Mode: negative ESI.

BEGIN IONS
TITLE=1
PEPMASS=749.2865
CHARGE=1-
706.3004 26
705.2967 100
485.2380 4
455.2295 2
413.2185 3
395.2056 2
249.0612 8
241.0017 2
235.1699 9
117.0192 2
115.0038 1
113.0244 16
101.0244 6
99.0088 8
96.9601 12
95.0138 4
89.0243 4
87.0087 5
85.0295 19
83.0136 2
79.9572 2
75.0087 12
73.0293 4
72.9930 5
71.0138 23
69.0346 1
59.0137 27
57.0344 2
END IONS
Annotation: Likely formula C33H50O19 ([M-H]-, ion C33H49O19-). (p = 0.95). Collision energy 27.5.
Peak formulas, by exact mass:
m/z 59.0137 C2H3O2-
m/z 71.0138 C3H3O2-
m/z 72.9930 C2HO3-
m/z 73.0293 C3H5O2-
m/z 75.0087 C2H3O3-
m/z 85.0295 C4H5O2-
m/z 87.0087 C3H3O3-
m/z 89.0243 C3H5O3-
m/z 99.0088 C4H3O3-
m/z 101.0244 C4H5O3-
m/z 113.0244 C5H5O3-
m/z 235.1699 C15H23O2-
m/z 249.0612 C9H13O8-
m/z 705.2967 C32H49O17-

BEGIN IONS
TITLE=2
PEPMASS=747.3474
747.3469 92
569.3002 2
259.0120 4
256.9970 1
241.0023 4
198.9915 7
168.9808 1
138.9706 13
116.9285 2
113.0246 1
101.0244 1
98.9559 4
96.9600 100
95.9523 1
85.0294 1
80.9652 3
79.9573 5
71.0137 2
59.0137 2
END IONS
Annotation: Unknown. Collision energy 27.5.

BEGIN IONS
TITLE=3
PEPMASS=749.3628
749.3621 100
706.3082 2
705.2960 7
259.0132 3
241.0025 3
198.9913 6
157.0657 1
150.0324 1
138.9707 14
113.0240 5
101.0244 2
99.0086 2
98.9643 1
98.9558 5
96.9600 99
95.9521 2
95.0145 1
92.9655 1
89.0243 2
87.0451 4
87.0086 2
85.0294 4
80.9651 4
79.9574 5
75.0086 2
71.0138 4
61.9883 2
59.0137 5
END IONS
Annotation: Unknown. Collision energy 27.5.

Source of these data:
Source given for the study: Bassia scoparia
Mass spectrometer: Q Exactive
Project: Reference metabolome of Bassia scoparia, several tissues, redundant spectra removed
